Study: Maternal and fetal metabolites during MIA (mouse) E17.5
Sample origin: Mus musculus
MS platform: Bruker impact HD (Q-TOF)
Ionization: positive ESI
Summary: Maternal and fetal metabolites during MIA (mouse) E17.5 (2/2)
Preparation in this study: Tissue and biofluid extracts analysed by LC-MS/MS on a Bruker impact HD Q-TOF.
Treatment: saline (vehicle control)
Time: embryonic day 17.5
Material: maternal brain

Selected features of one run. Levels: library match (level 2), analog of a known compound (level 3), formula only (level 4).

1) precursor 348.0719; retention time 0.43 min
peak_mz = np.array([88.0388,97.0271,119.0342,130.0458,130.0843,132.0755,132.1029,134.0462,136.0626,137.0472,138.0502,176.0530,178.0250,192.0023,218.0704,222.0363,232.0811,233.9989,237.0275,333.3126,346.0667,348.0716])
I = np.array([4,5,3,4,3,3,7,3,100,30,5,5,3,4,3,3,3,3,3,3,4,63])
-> [M+H]+ of C10H14N5O7P: adenosine 5'-monophosphate, Nc1ncnc2c1ncn2C1OC(COP(=O)(O)O)C(O)C1O, or an isomer much like it.
Possible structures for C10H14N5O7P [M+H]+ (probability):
- adenosine 5'-monophosphate, Nc1ncnc2c1ncn2C1OC(COP(=O)(O)O)C(O)C1O: 48%
- 2'-Adenylic acid, Nc1ncnc2c1ncn2C1OC(CO)C(O)C1OP(=O)(O)O: 11%
- 7-(5-O-phosphono-ribofuranosyl)-7H-purin-2-amine, N=c1nc2ncn(C3OC(COP(=O)(O)O)C(O)C3O)c2c[nH]1: 11%
- 3'-AMP, Nc1ncnc2c1ncn2C1OC(CO)C(OP(=O)(O)O)C1O: 7%
- Nc1ncnc2c1ncn2C1(O)OCC(OCP(=O)(O)O)C1O: 4%
- none of these: 19%

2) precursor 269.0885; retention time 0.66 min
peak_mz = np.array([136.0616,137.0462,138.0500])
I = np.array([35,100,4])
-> Inosine, O=c1nc[nH]c2c1ncn2C1OC(CO)C(O)C1O; C10H12N4O5, [M+H]+. No standard was run.
Possible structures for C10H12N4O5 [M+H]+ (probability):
- Inosine, O=c1nc[nH]c2c1ncn2C1OC(CO)C(O)C1O: 91%
- none of these: 9%

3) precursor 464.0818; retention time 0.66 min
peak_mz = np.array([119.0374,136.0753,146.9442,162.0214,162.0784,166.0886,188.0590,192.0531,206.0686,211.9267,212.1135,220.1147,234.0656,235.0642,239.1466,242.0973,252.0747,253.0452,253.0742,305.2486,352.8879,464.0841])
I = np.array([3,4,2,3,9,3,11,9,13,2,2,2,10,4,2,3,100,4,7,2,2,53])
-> C14H18N5O11P, [M+H]+: 2-[[9-[(2S,3S,4R,5R)-3,4-dihydroxy-5-(phosphonooxymethyl)oxolan-2-yl]purin-6-yl]amino]butanedioic acid or an isomer (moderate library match). O=C(O)CC(Nc1ncnc2c1ncn2C1OC(COP(=O)(O)O)C(O)C1O)C(=O)O

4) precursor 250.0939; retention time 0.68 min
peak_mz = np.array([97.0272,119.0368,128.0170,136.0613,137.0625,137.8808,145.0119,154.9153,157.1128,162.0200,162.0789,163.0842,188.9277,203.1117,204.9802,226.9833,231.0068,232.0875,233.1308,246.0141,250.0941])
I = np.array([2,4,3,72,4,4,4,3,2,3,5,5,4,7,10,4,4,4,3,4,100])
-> Composition C10H12N5O3+; not identified further. This ion alone may not settle the call.

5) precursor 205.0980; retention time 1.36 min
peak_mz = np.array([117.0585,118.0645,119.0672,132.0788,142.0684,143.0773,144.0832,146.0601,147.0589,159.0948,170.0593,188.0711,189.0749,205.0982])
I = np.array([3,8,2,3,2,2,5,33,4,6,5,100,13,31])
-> C11H12N2O2, seen as [M+H]+. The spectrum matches Tryptophan, c12ccccc1[nH]cc2CC(N)C(=O)O (MSI level 2). Could also be O=C(O)CNCc1c[nH]c2ccccc12.

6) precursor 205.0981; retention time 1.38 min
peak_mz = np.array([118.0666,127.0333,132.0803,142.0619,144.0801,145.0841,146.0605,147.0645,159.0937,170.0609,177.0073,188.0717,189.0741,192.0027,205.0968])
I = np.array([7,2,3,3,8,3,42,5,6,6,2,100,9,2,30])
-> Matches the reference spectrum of Tryptophan. Formula C11H12N2O2, ion [M+H]+, structure NC(Cc1c[nH]c2ccccc12)C(=O)O. Ambiguous: O=C(O)CNCc1c[nH]c2ccccc12 fits too.

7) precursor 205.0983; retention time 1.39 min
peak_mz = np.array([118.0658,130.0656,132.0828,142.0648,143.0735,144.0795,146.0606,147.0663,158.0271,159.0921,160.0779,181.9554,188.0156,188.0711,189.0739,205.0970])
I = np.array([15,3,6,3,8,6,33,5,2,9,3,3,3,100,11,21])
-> Putatively Tryptophan (C11H12N2O2, [M+H]+): NC(Cc1c[nH]c2ccccc12)C(=O)O Alternative with the same formula: O=C(O)CNCc1c[nH]c2ccccc12.

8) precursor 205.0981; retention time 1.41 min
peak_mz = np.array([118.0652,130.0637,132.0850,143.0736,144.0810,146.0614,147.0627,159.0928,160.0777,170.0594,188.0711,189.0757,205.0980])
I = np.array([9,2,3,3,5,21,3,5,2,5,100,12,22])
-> Level 2: Tryptophan | C11H12N2O2 | [M+H]+ | NC(Cc1c[nH]c2ccccc12)C(=O)O The isomer O=C(O)CNCc1c[nH]c2ccccc12 fits about as well.

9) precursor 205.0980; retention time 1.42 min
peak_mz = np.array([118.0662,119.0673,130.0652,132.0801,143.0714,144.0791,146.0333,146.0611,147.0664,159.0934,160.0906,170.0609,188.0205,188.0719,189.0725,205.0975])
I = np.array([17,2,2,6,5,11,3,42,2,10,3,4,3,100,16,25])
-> Level 2: Tryptophan | C11H12N2O2 | [M+H]+ | NC(Cc1c[nH]c2ccccc12)C(=O)O The isomer O=C(O)CNCc1c[nH]c2ccccc12 fits about as well.

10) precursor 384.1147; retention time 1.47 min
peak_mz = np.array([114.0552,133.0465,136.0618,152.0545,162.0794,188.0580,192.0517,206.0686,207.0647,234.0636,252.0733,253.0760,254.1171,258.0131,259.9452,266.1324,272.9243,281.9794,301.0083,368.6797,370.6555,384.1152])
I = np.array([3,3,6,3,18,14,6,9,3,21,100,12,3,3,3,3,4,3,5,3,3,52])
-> C14H17N5O8, [M+H]+: S-N6-succinyladenosine or an isomer (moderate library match). O=C(O)CC(Nc1ncnc2c1ncn2C1OC(CO)C(O)C1O)C(=O)O

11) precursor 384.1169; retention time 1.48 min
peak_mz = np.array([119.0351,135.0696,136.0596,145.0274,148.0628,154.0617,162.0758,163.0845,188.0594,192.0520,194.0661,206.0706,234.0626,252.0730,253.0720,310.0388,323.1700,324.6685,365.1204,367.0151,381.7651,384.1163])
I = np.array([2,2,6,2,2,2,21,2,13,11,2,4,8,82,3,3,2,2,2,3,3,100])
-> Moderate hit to S-N6-succinyladenosine, O=C(O)CC(Nc1ncnc2c1ncn2C1OC(CO)C(O)C1O)C(=O)O; C14H17N5O8 as [M+H]+. The formula is firmer than the structure.

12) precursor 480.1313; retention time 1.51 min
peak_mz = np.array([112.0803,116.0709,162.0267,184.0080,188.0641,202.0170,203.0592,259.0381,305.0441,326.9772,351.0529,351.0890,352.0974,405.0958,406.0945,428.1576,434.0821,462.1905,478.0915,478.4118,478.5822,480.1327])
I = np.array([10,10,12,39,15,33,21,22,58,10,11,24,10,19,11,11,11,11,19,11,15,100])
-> Formula only (level 4): C18H19ClFN9O4, [M+H]+.

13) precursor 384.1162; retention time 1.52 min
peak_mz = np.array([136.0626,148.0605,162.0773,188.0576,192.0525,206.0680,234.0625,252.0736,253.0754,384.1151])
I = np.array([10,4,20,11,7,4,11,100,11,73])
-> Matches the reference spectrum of S-N6-succinyladenosine. Formula C14H17N5O8, ion [M+H]+, structure O=C(O)CC(Nc1ncnc2c1ncn2C1OC(CO)C(O)C1O)C(=O)O.

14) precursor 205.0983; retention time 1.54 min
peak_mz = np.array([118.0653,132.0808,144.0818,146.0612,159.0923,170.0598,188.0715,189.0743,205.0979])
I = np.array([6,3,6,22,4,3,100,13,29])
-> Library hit: Tryptophan; C11H12N2O2; [M+H]+; NC(Cc1c[nH]c2ccccc12)C(=O)O. The spectrum does not separate it from O=C(O)CNCc1c[nH]c2ccccc12.

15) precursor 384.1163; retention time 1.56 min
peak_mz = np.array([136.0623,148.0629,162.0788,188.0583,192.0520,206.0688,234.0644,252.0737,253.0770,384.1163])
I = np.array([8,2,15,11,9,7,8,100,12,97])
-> Putatively S-N6-succinyladenosine (C14H17N5O8, [M+H]+): O=C(O)CC(Nc1ncnc2c1ncn2C1OC(CO)C(O)C1O)C(=O)O

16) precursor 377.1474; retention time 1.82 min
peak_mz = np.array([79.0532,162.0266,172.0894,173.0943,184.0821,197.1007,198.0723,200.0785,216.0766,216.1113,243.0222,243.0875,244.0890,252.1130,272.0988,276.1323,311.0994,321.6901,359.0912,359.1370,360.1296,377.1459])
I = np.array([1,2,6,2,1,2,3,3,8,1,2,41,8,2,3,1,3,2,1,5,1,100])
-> [M+H]+ of C17H20N4O6: Riboflavin, Cc1cc2nc3c(=O)[nH]c(=O)nc-3n(CC(O)C(O)C(O)CO)c2cc1C, or an isomer much like it.
Possible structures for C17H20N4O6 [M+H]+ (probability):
- Riboflavin, Cc1cc2nc3c(=O)[nH]c(=O)nc-3n(CC(O)C(O)C(O)CO)c2cc1C: 45%
- none of these: 55%

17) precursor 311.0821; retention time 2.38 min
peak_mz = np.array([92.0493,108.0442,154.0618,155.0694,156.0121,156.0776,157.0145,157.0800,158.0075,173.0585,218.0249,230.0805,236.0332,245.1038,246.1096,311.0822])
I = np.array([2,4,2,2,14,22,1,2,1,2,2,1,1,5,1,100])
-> C12H14N4O4S, seen as [M+H]+. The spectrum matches Sulfadimethoxine, COc1cc(NS(=O)(=O)c2ccc(N)cc2)nc(OC)n1 (MSI level 2). Alternative with the same formula: Sulfadoxine (COc1ncnc(NS(=O)(=O)c2ccc(N)cc2)c1OC).

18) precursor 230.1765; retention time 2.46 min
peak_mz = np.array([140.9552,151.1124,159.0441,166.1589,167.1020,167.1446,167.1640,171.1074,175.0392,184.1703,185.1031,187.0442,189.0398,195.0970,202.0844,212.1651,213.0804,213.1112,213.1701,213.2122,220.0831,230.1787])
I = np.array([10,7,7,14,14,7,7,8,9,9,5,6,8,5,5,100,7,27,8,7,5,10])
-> Composition C12H24NO3+; not identified further.

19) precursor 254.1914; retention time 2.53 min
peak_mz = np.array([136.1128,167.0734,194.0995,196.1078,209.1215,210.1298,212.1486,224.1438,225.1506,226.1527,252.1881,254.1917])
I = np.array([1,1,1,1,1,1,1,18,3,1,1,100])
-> Composition C18H24N+; not identified further.

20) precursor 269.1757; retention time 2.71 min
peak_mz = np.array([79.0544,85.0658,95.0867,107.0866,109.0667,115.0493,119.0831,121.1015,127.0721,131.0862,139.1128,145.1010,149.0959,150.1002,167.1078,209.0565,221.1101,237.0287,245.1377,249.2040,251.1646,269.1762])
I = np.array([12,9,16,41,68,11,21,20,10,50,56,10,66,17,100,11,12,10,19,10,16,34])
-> Composition C15H25O4+; not identified further.
